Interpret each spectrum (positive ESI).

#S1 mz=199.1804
72.045   78 = C3H6NO+, 74.097   999 = C4H12N+, 83.086   72 = C6H11+, 100.076   281 = C5H10NO+ (C6H13N lost), 144.998   125, 168.974   42, 184.969   61, 199.180   220 = C11H23N2O+ (precursor)
Likely formula C11H22N2O ([M+H]+, ion C11H23N2O+). Likely class: Organic carbonic acids and derivatives. It comes off at 20 s.
Structure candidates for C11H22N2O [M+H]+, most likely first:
- 3-cyclohexyl-1,1-diethylurea, CCN(CC)C(=O)NC1CCCCC1: 20%
- none of these: 80%

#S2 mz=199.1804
72.045   78 = C3H6NO+, 74.097   999 = C4H12N+, 83.086   58 = C6H11+, 100.076   317 = C5H10NO+ (C6H13N lost), 194.943   84, 199.181   235 = C11H23N2O+ (precursor)
Likely formula C11H22N2O ([M+H]+, ion C11H23N2O+). It comes off at 41 s.
Structure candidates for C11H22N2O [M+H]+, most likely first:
- 3-cyclohexyl-1,1-diethylurea, CCN(CC)C(=O)NC1CCCCC1: 20%
- none of these: 80%

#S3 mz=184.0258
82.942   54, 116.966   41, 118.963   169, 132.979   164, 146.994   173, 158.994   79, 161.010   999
No annotation. It comes off at 22 s.

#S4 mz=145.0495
53.039   75 = C4H5+ (C2H4O4 lost), 71.050   357 = C4H7O+ (C2H2O3 lost), 81.034   113 = C5H5O+ (CH2O2 + H2O lost), 99.044   999 = C5H7O2+ (CH2O2 lost), 100.112   84, 122.019   112, 127.039   142 = C6H7O3+ (H2O lost), 145.049   116 = C6H9O4+ (precursor)
The ion is C6H9O4+. May be an in-source fragment. It comes off at 4 s.

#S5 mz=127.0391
53.039   128 = C4H5+ (C2H2O3 lost), 55.019   102 = C3H3O+ (C3H4O2 lost), 55.935   158, 67.935   71, 71.050   85 = C4H7O+ (C2O2 lost), 80.946   54, 81.034   561 = C5H5O+ (CH2O2 lost), 99.045   53 = C5H7O2+ (CO lost), 109.029   933 = C6H5O2+ (H2O lost), 116.967   224, 127.039   999 = C6H7O3+ (precursor)
The ion is C6H7O3+. It comes off at 41 s.

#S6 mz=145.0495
53.039   80 = C4H5+ (C2H4O4 lost), 55.019   48 = C3H3O+ (C3H6O3 lost), 59.941   160, 71.050   387 = C4H7O+ (C2H2O3 lost), 81.034   124 = C5H5O+ (CH2O2 + H2O lost), 99.044   999 = C5H7O2+ (CH2O2 lost), 100.112   116, 115.954   41, 117.970   54, 122.019   134, 127.039   194 = C6H7O3+ (H2O lost), 132.957   54, 133.965   50, 145.050   83 = C6H9O4+ (precursor)
The ion is C6H9O4+. May be an in-source fragment. It comes off at 42 s.

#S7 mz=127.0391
53.039   136 = C4H5+ (C2H2O3 lost), 55.019   85 = C3H3O+ (C3H4O2 lost), 55.935   84, 57.034   51 = C3H5O+ (C3H2O2 lost), 67.936   45, 71.050   98 = C4H7O+ (C2O2 lost), 80.946   54, 81.034   496 = C5H5O+ (CH2O2 lost), 85.946   38, 99.044   85 = C5H7O2+ (CO lost), 109.029   930 = C6H5O2+ (H2O lost), 116.966   201, 127.039   999 = C6H7O3+ (precursor)
The ion is C6H7O3+. It comes off at 46 s.

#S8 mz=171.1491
55.055   117 = C4H7+, 72.045   814 = C3H6NO+ (C6H13N lost), 83.086   246 = C6H11+ (C3H8N2O lost), 89.071   999 = C3H9N2O+ (C6H10 lost), 100.112   65 = C6H14N+ (C3H5NO lost), 171.149   799 = C9H19N2O+ (precursor)
Likely formula C9H18N2O ([M+H]+, ion C9H19N2O+). It comes off at 9 s.
Structure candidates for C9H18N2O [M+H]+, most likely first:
- 3-Cyclohexyl-1,1-dimethylurea, CN(C)C(=O)NC1CCCCC1: 28%
- none of these: 72%

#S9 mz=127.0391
53.039   142 = C4H5+ (C2H2O3 lost), 55.018   92 = C3H3O+ (C3H4O2 lost), 55.935   62, 71.050   115 = C4H7O+ (C2O2 lost), 81.034   556 = C5H5O+ (CH2O2 lost), 99.044   52 = C5H7O2+ (CO lost), 109.029   999 = C6H5O2+ (H2O lost), 116.966   146, 127.039   883 = C6H7O3+ (precursor)
The ion is C6H7O3+. It comes off at 15 s.

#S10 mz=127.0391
53.039   149 = C4H5+ (C2H2O3 lost), 55.018   98 = C3H3O+ (C3H4O2 lost), 55.935   610, 71.050   100 = C4H7O+ (C2O2 lost), 80.945   99, 81.034   521 = C5H5O+ (CH2O2 lost), 99.044   109 = C5H7O2+ (CO lost), 109.029   999 = C6H5O2+ (H2O lost), 116.966   570, 127.039   940 = C6H7O3+ (precursor)
The ion is C6H7O3+. Likely class: Pyrans. It comes off at 30 s.

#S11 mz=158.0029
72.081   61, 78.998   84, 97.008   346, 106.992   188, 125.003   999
Unknown. It comes off at 28 s.

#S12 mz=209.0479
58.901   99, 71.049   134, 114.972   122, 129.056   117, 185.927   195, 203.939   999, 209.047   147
No confident match or formula. It comes off at 5 s.

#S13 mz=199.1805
72.045   69 = C3H6NO+, 74.097   999 = C4H12N+, 83.086   77 = C6H11+, 100.076   273 = C5H10NO+ (C6H13N lost), 199.180   240 = C11H23N2O+ (precursor)
Likely formula C11H22N2O ([M+H]+, ion C11H23N2O+). Likely class: Organic carbonic acids and derivatives. It comes off at 30 s.
Structure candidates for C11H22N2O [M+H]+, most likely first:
- 3-cyclohexyl-1,1-diethylurea, CCN(CC)C(=O)NC1CCCCC1: 20%
- none of these: 80%

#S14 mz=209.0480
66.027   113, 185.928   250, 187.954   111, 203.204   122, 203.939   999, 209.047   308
Not annotated. It comes off at 10 s.

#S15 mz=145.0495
53.039   54 = C4H5+ (C2H4O4 lost), 57.034   62 = C3H5O+ (C3H4O3 lost), 59.941   229, 71.050   375 = C4H7O+ (C2H2O3 lost), 75.936   65, 81.034   111 = C5H5O+ (CH2O2 + H2O lost), 99.044   999 = C5H7O2+ (CH2O2 lost), 100.112   130, 100.967   77, 115.954   86, 117.970   72, 121.965   48, 122.019   102, 127.039   183 = C6H7O3+ (H2O lost), 130.982   99, 132.957   76, 133.964   66, 145.049   123 = C6H9O4+ (precursor)
The ion is C6H9O4+. May be an in-source fragment. It comes off at 32 s.

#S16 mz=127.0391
53.039   160 = C4H5+ (C2H2O3 lost), 55.019   102 = C3H3O+ (C3H4O2 lost), 55.935   321, 67.935   49, 71.050   120 = C4H7O+ (C2O2 lost), 80.946   50, 81.034   505 = C5H5O+ (CH2O2 lost), 99.044   74 = C5H7O2+ (CO lost), 109.029   999 = C6H5O2+ (H2O lost), 116.966   385, 127.039   939 = C6H7O3+ (precursor)
The ion is C6H7O3+. It comes off at 36 s.

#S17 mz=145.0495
53.039   85 = C4H5+ (C2H4O4 lost), 59.941   300, 71.050   351 = C4H7O+ (C2H2O3 lost), 75.936   55, 81.034   97 = C5H5O+ (CH2O2 + H2O lost), 85.029   48 = C4H5O2+ (C2H4O2 lost), 99.044   999 = C5H7O2+ (CH2O2 lost), 100.112   166, 100.968   51, 115.954   88, 116.962   52, 117.970   109, 122.019   101, 127.039   170 = C6H7O3+ (H2O lost), 130.982   110, 132.957   65, 133.965   105, 145.049   103 = C6H9O4+ (precursor)
The ion is C6H9O4+. May be an in-source fragment. It comes off at 27 s.

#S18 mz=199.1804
72.045   80 = C3H6NO+, 74.097   999 = C4H12N+, 83.086   72 = C6H11+, 100.076   331 = C5H10NO+ (C6H13N lost), 194.944   53, 199.180   220 = C11H23N2O+ (precursor)
Likely formula C11H22N2O ([M+H]+, ion C11H23N2O+). Likely class: Organic carbonic acids and derivatives. It comes off at 36 s.
Structure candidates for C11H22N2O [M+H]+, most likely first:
- 3-cyclohexyl-1,1-diethylurea, CCN(CC)C(=O)NC1CCCCC1: 20%
- none of these: 80%

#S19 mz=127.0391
53.039   205 = C4H5+ (C2H2O3 lost), 55.019   100 = C3H3O+ (C3H4O2 lost), 67.935   68, 71.050   125 = C4H7O+ (C2O2 lost), 80.946   86, 81.034   592 = C5H5O+ (CH2O2 lost), 99.044   93 = C5H7O2+ (CO lost), 109.029   992 = C6H5O2+ (H2O lost), 116.966   215, 127.039   999 = C6H7O3+ (precursor)
The ion is C6H7O3+. It comes off at 4 s.

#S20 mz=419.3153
57.071   484 = C4H9+, 71.086   999 = C5H11+, 74.915   50, 85.102   473 = C6H13+, 149.023   848 = C8H5O3+, 226.830   47, 244.765   45, 290.686   58
The ion is C26H43O4+. Likely class: Benzene and substituted derivatives. It comes off at 24 s.

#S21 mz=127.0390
53.039   132 = C4H5+ (C2H2O3 lost), 55.018   92 = C3H3O+ (C3H4O2 lost), 71.050   87 = C4H7O+ (C2O2 lost), 80.945   45, 81.034   511 = C5H5O+ (CH2O2 lost), 99.044   80 = C5H7O2+ (CO lost), 109.029   999 = C6H5O2+ (H2O lost), 116.966   165, 127.039   885 = C6H7O3+ (precursor)
The ion is C6H7O3+. It comes off at 9 s.

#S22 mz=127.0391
53.039   106 = C4H5+ (C2H2O3 lost), 55.018   87 = C3H3O+ (C3H4O2 lost), 55.935   828, 67.935   56, 71.050   102 = C4H7O+ (C2O2 lost), 81.034   436 = C5H5O+ (CH2O2 lost), 81.070   46, 99.044   96 = C5H7O2+ (CO lost), 109.029   877 = C6H5O2+ (H2O lost), 114.972   41, 116.966   398, 127.039   999 = C6H7O3+ (precursor)
The ion is C6H7O3+. Likely class: Pyrans. It comes off at 25 s.

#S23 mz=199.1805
72.045   71 = C3H6NO+, 74.097   999 = C4H12N+, 83.086   81 = C6H11+, 100.076   342 = C5H10NO+ (C6H13N lost), 199.180   258 = C11H23N2O+ (precursor)
Likely formula C11H22N2O ([M+H]+, ion C11H23N2O+). Likely class: Organic carbonic acids and derivatives. It comes off at 25 s.
Structure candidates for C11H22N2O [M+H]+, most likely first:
- 3-cyclohexyl-1,1-diethylurea, CCN(CC)C(=O)NC1CCCCC1: 20%
- none of these: 80%

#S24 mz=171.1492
55.055   83 = C4H7+, 72.045   787 = C3H6NO+ (C6H13N lost), 83.086   239 = C6H11+ (C3H8N2O lost), 89.071   999 = C3H9N2O+ (C6H10 lost), 100.112   63 = C6H14N+ (C3H5NO lost), 171.149   799 = C9H19N2O+ (precursor)
Likely formula C9H18N2O ([M+H]+, ion C9H19N2O+). It comes off at 3 s.
Structure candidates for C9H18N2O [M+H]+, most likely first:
- 3-Cyclohexyl-1,1-dimethylurea, CN(C)C(=O)NC1CCCCC1: 28%
- none of these: 72%

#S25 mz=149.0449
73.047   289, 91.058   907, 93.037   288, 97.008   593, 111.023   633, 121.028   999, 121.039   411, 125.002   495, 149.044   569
No annotation. It comes off at 19 s.

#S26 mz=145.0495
53.039   68 = C4H5+ (C2H4O4 lost), 55.018   47 = C3H3O+ (C3H6O3 lost), 57.034   77 = C3H5O+ (C3H4O3 lost), 71.050   368 = C4H7O+ (C2H2O3 lost), 81.034   101 = C5H5O+ (CH2O2 + H2O lost), 85.029   43 = C4H5O2+ (C2H4O2 lost), 99.044   999 = C5H7O2+ (CH2O2 lost), 100.112   54, 122.019   67, 127.039   195 = C6H7O3+ (H2O lost), 145.050   138 = C6H9O4+ (precursor)
The ion is C6H9O4+. May be an in-source fragment. It comes off at 9 s.

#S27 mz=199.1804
72.045   58 = C3H6NO+, 74.097   999 = C4H12N+, 83.086   60 = C6H11+, 100.076   307 = C5H10NO+ (C6H13N lost), 194.943   170, 199.180   230 = C11H23N2O+ (precursor)
Likely formula C11H22N2O ([M+H]+, ion C11H23N2O+). It comes off at 9 s.
Structure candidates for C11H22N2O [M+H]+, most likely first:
- 3-cyclohexyl-1,1-diethylurea, CCN(CC)C(=O)NC1CCCCC1: 20%
- none of these: 80%

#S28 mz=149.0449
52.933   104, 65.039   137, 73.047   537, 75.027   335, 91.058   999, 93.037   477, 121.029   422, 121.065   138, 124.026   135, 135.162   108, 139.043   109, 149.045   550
No confident match or formula. It comes off at 35 s.

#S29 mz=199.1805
72.045   79 = C3H6NO+, 74.097   999 = C4H12N+, 83.086   47 = C6H11+, 100.076   303 = C5H10NO+ (C6H13N lost), 193.947   41, 194.943   165, 199.181   255 = C11H23N2O+ (precursor)
Likely formula C11H22N2O ([M+H]+, ion C11H23N2O+). Likely class: Organic carbonic acids and derivatives. It comes off at 14 s.
Structure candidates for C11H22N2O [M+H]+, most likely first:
- 3-cyclohexyl-1,1-diethylurea, CCN(CC)C(=O)NC1CCCCC1: 20%
- none of these: 80%

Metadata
Instrument: Q Exactive HF
Run details: run type: blank; method: C18 LC-MS positive mode, Q Exactive HF, DDA
Title: Botrytis-Bacillus - Interaction
Accession: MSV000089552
